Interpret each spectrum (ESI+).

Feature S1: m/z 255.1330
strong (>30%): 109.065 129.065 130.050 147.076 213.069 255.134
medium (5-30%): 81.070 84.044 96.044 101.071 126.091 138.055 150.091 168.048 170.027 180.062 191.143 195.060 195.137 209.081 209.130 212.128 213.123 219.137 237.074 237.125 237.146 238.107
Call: Composition C12H19N2O4+; not identified further. Class: Carboxylic acids and derivatives. Observed at 9.4 min.
Assigned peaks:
- 255.134 C12H19N2O4+ precursor
- 238.107 C12H16NO4+ loss of NH3
- 213.123 C10H17N2O3+ loss of C2H2O
- 212.128 C11H18NO3+ loss of HNCO
- 209.081 C11H13O4+ loss of CH6N2
- 150.091 C9H12NO+
- 147.076 C5H11N2O3+
- 138.055 C7H8NO2+
- 130.050 C5H8NO3+
- 129.065 C5H9N2O2+
- 126.091 C7H12NO+
- 109.065 C7H9O+
- 101.071 C4H9N2O+
- 96.044 C5H6NO+
- 84.044 C4H6NO+
- 81.070 C6H9+

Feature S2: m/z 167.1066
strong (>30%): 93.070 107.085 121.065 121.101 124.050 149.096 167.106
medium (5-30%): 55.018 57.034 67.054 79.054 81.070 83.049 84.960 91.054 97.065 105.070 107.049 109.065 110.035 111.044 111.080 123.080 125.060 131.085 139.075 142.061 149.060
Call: Composition C10H15O2+; not identified further. Observed at 9.4 min.
Assigned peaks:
- 167.106 C10H15O2+ precursor
- 149.096 C10H13O+ loss of H2O
- 139.075 C8H11O2+ loss of C2H4
- 131.085 C10H11+ loss of 2 H2O
- 125.060 C7H9O2+ loss of C3H6
- 123.080 C8H11O+ loss of C2H4O
- 121.101 C9H13+ loss of CH2O2
- 121.065 C8H9O+ loss of C2H6O
- 111.080 C7H11O+ loss of C3H4O
- 111.044 C6H7O2+ loss of C4H8
- 109.065 C7H9O+ loss of C3H6O
- 107.085 C8H11+ loss of C2H4O2
- 107.049 C7H7O+ loss of C3H8O
- 105.070 C8H9+ loss of C2H6O2
- 97.065 C6H9O+ loss of C4H6O
- 93.070 C7H9+ loss of C3H6O2
- 91.054 C7H7+ loss of C3H8O2
- 83.049 C5H7O+ loss of C5H8O
- 81.070 C6H9+ loss of C4H6O2
- 79.054 C6H7+ loss of C4H8O2
- 67.054 C5H7+
- 57.034 C3H5O+
- 55.018 C3H3O+

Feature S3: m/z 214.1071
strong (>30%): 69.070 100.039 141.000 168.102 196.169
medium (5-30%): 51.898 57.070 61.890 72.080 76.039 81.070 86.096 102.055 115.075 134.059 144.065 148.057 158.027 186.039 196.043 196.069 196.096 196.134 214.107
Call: Composition C10H16NO4+; not identified further. Class: Carboxylic acids and derivatives. Observed at 9.7 min.
Assigned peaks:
- 214.107 C10H16NO4+ precursor
- 196.096 C10H14NO3+ loss of H2O
- 168.102 C9H14NO2+ loss of CH2O2
- 144.065 C6H10NO3+ loss of C4H6O
- 134.059 C8H8NO+ loss of C2H8O3
- 115.075 C6H11O2+ loss of C4H5NO2
- 102.055 C4H8NO2+
- 100.039 C4H6NO2+
- 86.096 C5H12N+
- 81.070 C6H9+
- 76.039 C2H6NO2+
- 72.080 C4H10N+
- 69.070 C5H9+
- 57.070 C4H9+

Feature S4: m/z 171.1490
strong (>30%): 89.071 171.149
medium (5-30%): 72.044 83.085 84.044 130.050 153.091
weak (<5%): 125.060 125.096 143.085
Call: Ion C9H19N2O+, likely [M+H]+ of C9H18N2O; structure open. Observed at 9.4 min.
Candidates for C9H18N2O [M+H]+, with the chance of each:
- 3-Cyclohexyl-1,1-dimethylurea, CN(C)C(=O)NC1CCCCC1, p=11%
- other, p=89%
Assigned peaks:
- 171.149 C9H19N2O+ precursor
- 125.096 C8H13O+ loss of CH6N2
- 89.071 C3H9N2O+ loss of C6H10
- 84.044 C4H6NO+ loss of C5H13N
- 83.085 C6H11+ loss of C3H8N2O
- 72.044 C3H6NO+ loss of C6H13N

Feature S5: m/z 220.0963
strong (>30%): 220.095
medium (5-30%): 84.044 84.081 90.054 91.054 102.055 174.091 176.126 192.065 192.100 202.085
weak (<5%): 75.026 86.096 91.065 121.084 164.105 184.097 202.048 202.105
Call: Composition C12H14NO3+; not identified further. Observed at 9.4 min.
Assigned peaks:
- 220.095 C12H14NO3+ precursor
- 202.085 C12H12NO2+ loss of H2O
- 192.065 C10H10NO3+ loss of C2H4
- 174.091 C11H12NO+ loss of CH2O2
- 102.055 C4H8NO2+
- 91.054 C7H7+
- 90.054 C3H8NO2+
- 84.081 C5H10N+
- 84.044 C4H6NO+

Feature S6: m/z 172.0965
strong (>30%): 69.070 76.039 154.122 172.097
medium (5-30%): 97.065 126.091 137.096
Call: Composition C8H14NO3+; not identified further. Class: Carboxylic acids and derivatives. Observed at 9.6 min.
Assigned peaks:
- 172.097 C8H14NO3+ precursor
- 126.091 C7H12NO+ loss of CH2O2
- 97.065 C6H9O+ loss of C2H5NO2
- 76.039 C2H6NO2+ loss of C6H8O
- 69.070 C5H9+

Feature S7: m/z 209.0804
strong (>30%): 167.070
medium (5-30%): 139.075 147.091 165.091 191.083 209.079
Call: Composition C11H13O4+; not identified further. Observed at 9.5 min.
Assigned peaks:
- 209.079 C11H13O4+ precursor
- 167.070 C9H11O3+ loss of C2H2O
- 165.091 C10H13O2+ loss of CO2
- 139.075 C8H11O2+ loss of C3H2O2

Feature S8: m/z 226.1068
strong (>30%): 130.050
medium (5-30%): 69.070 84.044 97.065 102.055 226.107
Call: Composition C11H16NO4+; not identified further. Class: Carboxylic acids and derivatives. Observed at 9.4 min.
Assigned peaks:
- 226.107 C11H16NO4+ precursor
- 130.050 C5H8NO3+ loss of C6H8O
- 102.055 C4H8NO2+
- 97.065 C6H9O+
- 84.044 C4H6NO+
- 69.070 C5H9+

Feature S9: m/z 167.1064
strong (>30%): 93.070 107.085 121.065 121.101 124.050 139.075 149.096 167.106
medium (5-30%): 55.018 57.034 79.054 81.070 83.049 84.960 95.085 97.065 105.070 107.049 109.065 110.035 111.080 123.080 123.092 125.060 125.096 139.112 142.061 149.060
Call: Composition C10H15O2+; not identified further. Observed at 9.7 min.
Assigned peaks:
- 167.106 C10H15O2+ precursor
- 149.096 C10H13O+ loss of H2O
- 139.112 C9H15O+ loss of CO
- 139.075 C8H11O2+ loss of C2H4
- 125.096 C8H13O+ loss of C2H2O
- 125.060 C7H9O2+ loss of C3H6
- 123.080 C8H11O+ loss of C2H4O
- 121.101 C9H13+ loss of CH2O2
- 121.065 C8H9O+ loss of C2H6O
- 111.080 C7H11O+ loss of C3H4O
- 109.065 C7H9O+ loss of C3H6O
- 107.085 C8H11+ loss of C2H4O2
- 107.049 C7H7O+ loss of C3H8O
- 105.070 C8H9+ loss of C2H6O2
- 97.065 C6H9O+ loss of C4H6O
- 95.085 C7H11+ loss of C3H4O2
- 93.070 C7H9+ loss of C3H6O2
- 83.049 C5H7O+ loss of C5H8O
- 81.070 C6H9+ loss of C4H6O2
- 79.054 C6H7+ loss of C4H8O2
- 57.034 C3H5O+
- 55.018 C3H3O+

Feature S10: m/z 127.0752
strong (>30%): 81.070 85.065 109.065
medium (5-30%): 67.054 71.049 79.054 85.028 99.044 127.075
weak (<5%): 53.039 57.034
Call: Ion C7H11O2+, likely [M+H]+ of C7H10O2; structure open. Observed at 9.4 min.
Assigned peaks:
- 127.075 C7H11O2+ precursor
- 109.065 C7H9O+ loss of H2O
- 99.044 C5H7O2+ loss of C2H4
- 85.065 C5H9O+ loss of C2H2O
- 85.028 C4H5O2+ loss of C3H6
- 81.070 C6H9+ loss of CH2O2
- 79.054 C6H7+ loss of CH4O2
- 71.049 C4H7O+ loss of C3H4O
- 67.054 C5H7+ loss of C2H4O2
- 57.034 C3H5O+ loss of C4H6O
- 53.039 C4H5+ loss of C3H6O2

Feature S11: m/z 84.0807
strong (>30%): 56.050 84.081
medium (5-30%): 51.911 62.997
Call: Composition C5H10N+; not identified further. May be an in-source fragment. Observed at 9.6 min.
Assigned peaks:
- 84.081 C5H10N+ precursor
- 56.050 C3H6N+ loss of C2H4

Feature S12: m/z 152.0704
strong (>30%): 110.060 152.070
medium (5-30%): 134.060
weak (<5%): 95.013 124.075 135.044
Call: Composition C8H10NO2+; not identified further. Observed at 9.5 min.
Assigned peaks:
- 152.070 C8H10NO2+ precursor
- 135.044 C8H7O2+ loss of NH3
- 134.060 C8H8NO+ loss of H2O
- 124.075 C7H10NO+ loss of CO
- 110.060 C6H8NO+ loss of C2H2O
- 95.013 C5H3O2+ loss of C3H7N

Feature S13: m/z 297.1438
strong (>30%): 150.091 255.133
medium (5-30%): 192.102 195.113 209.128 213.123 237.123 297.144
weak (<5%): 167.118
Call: Ion C14H21N2O5+, likely [M+H]+ of C14H20N2O5; structure open. Class: Carboxylic acids and derivatives. Observed at 9.7 min.
Assigned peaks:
- 297.144 C14H21N2O5+ precursor
- 255.133 C12H19N2O4+ loss of C2H2O
- 237.123 C12H17N2O3+ loss of C2H4O2
- 213.123 C10H17N2O3+ loss of C4H4O2
- 209.128 C11H17N2O2+ loss of C3H4O3
- 195.113 C10H15N2O2+
- 192.102 C11H14NO2+
- 167.118 C9H15N2O+
- 150.091 C9H12NO+

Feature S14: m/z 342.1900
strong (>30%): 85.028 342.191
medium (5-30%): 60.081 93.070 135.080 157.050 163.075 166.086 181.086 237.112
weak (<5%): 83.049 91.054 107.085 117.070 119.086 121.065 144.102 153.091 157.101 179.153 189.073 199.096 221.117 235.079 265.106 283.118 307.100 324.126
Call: Lipid: CAR 10:3;O2 (C17H27NO6, [M+H]+). Observed at 9.6 min.
Assigned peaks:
- 342.191 C17H28NO6+ precursor
- 283.118 C14H19O6+ loss of C3H9N
- 265.106 C14H17O5+ loss of C3H11NO
- 237.112 C13H17O4+
- 221.117 C13H17O3+
- 199.096 C10H15O4+
- 181.086 C10H13O3+
- 166.086 C9H12NO2+
- 163.075 C10H11O2+
- 157.101 C12H13+
- 157.050 C7H9O4+
- 153.091 C9H13O2+
- 144.102 C7H14NO2+
- 135.080 C9H11O+
- 121.065 C8H9O+
- 119.086 C9H11+
- 117.070 C9H9+
- 107.085 C8H11+
- 93.070 C7H9+
- 91.054 C7H7+
- 85.028 C4H5O2+
- 83.049 C5H7O+
- 60.081 C3H10N+

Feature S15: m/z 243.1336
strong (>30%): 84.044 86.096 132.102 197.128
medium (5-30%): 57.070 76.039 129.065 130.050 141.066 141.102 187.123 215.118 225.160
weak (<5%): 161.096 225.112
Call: Composition C11H19N2O4+; not identified further. Class: Carboxylic acids and derivatives. Observed at 9.7 min.
Assigned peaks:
- 197.128 C10H17N2O2+ loss of CH2O2
- 141.102 C7H13N2O+
- 141.066 C6H9N2O2+
- 132.102 C6H14NO2+
- 130.050 C5H8NO3+
- 129.065 C5H9N2O2+
- 86.096 C5H12N+
- 84.044 C4H6NO+
- 76.039 C2H6NO2+
- 57.070 C4H9+

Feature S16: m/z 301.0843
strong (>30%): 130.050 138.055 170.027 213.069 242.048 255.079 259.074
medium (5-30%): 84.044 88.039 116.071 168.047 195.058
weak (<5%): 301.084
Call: Ion C12H17N2O5S+, likely [M+H]+ of C12H16N2O5S; structure open. Class: Carboxylic acids and derivatives. Observed at 9.4 min.
Assigned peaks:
- 301.084 C12H17N2O5S+ precursor
- 259.074 C10H15N2O4S+ loss of C2H2O
- 255.079 C11H15N2O3S+ loss of CH2O2
- 242.048 C10H12NO4S+ loss of C2H5NO
- 213.069 C9H13N2O2S+ loss of C3H4O3
- 195.058 C9H11N2OS+
- 170.027 C7H8NO2S+
- 168.047 C8H10NOS+
- 138.055 C7H8NO2+
- 130.050 C5H8NO3+
- 116.071 C5H10NO2+
- 88.039 C3H6NO2+
- 84.044 C4H6NO+

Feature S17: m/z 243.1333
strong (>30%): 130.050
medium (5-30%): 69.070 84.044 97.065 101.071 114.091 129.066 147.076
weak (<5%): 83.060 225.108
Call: Ion C11H19N2O4+, likely [M+H]+ of C11H18N2O4; structure open. Class: Carboxylic acids and derivatives. Observed at 9.4 min.
Assigned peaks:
- 147.076 C5H11N2O3+ loss of C6H8O
- 130.050 C5H8NO3+
- 129.066 C5H9N2O2+
- 114.091 C6H12NO+
- 101.071 C4H9N2O+
- 97.065 C6H9O+
- 84.044 C4H6NO+
- 83.060 C4H7N2+
- 69.070 C5H9+

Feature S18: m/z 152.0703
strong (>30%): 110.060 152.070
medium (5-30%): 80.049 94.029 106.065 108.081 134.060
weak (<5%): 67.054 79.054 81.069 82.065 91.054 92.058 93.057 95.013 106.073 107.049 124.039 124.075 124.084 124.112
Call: Composition C8H10NO2+; not identified further. Observed at 9.7 min.
Assigned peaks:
- 152.070 C8H10NO2+ precursor
- 134.060 C8H8NO+ loss of H2O
- 124.075 C7H10NO+ loss of CO
- 124.039 C6H6NO2+ loss of C2H4
- 110.060 C6H8NO+ loss of C2H2O
- 108.081 C7H10N+ loss of CO2
- 107.049 C7H7O+ loss of CH3NO
- 106.065 C7H8N+ loss of CH2O2
- 95.013 C5H3O2+ loss of C3H7N
- 94.029 C5H4NO+ loss of C3H6O
- 91.054 C7H7+ loss of CH3NO2
- 82.065 C5H8N+ loss of C3H2O2
- 81.069 C6H9+ loss of C2HNO2
- 80.049 C5H6N+ loss of C3H4O2
- 79.054 C6H7+ loss of C2H3NO2
- 67.054 C5H7+ loss of C3H3NO2

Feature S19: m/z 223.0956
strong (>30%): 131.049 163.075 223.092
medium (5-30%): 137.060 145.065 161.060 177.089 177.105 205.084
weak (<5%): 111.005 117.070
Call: Composition C12H15O4+; not identified further. Class: Phenols. May be an in-source fragment. Observed at 9.5 min.
Assigned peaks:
- 163.075 C10H11O2+ loss of C2H4O2
- 161.060 C10H9O2+ loss of C2H6O2
- 145.065 C10H9O+ loss of C2H6O3
- 137.060 C8H9O2+ loss of C4H6O2
- 131.049 C9H7O+ loss of C3H8O3
- 117.070 C9H9+

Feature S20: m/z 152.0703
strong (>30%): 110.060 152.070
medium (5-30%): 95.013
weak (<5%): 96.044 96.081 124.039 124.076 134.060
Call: Composition C8H10NO2+; not identified further. Class: Phenols. Observed at 9.4 min.
Assigned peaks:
- 152.070 C8H10NO2+ precursor
- 134.060 C8H8NO+ loss of H2O
- 124.076 C7H10NO+ loss of CO
- 124.039 C6H6NO2+ loss of C2H4
- 110.060 C6H8NO+ loss of C2H2O
- 96.081 C6H10N+ loss of C2O2
- 96.044 C5H6NO+ loss of C3H4O
- 95.013 C5H3O2+ loss of C3H7N

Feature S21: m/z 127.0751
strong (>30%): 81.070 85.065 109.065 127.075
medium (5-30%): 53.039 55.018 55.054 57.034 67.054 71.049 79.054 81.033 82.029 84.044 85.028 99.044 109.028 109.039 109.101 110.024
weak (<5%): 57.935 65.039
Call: Composition C7H11O2+; not identified further. Observed at 9.7 min.
Assigned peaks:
- 127.075 C7H11O2+ precursor
- 109.065 C7H9O+ loss of H2O
- 99.044 C5H7O2+ loss of C2H4
- 85.065 C5H9O+ loss of C2H2O
- 85.028 C4H5O2+ loss of C3H6
- 81.070 C6H9+ loss of CH2O2
- 81.033 C5H5O+ loss of C2H6O
- 79.054 C6H7+ loss of CH4O2
- 71.049 C4H7O+ loss of C3H4O
- 67.054 C5H7+ loss of C2H4O2
- 65.039 C5H5+ loss of C2H6O2
- 57.034 C3H5O+ loss of C4H6O
- 55.054 C4H7+ loss of C3H4O2
- 55.018 C3H3O+ loss of C4H8O
- 53.039 C4H5+ loss of C3H6O2

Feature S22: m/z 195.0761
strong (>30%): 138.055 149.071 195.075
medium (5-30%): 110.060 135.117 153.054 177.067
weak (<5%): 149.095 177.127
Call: Ion C9H11N2O3+, likely [M+H]+ of C9H10N2O3; structure open. Class: Carboxylic acids and derivatives. Observed at 9.6 min.
Candidates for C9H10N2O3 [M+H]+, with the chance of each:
- 2-[(6-methylpyridine-2-carbonyl)amino]acetic acid, Cc1cccc(C(=O)NCC(=O)O)n1, p=12%
- Cc1ccnc(C(=O)OC(=O)CN)c1, p=5%
- other, p=83%
Assigned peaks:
- 195.075 C9H11N2O3+ precursor
- 153.054 C8H9O3+ loss of CH2N2
- 149.071 C8H9N2O+ loss of CH2O2
- 138.055 C7H8NO2+ loss of C2H3NO
- 110.060 C6H8NO+ loss of C3H3NO2

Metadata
Organism: Homo sapiens
Preparation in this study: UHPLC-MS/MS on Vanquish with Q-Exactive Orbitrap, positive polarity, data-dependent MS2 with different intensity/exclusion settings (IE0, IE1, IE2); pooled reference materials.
This injection: treatment: smokers; material: urine; method: LC-MS/MS positive, data-dependent MS2 setting IE2
Title: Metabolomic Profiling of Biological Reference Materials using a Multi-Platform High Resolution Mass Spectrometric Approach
Tags: Metabolomics, Biofluid
Accession: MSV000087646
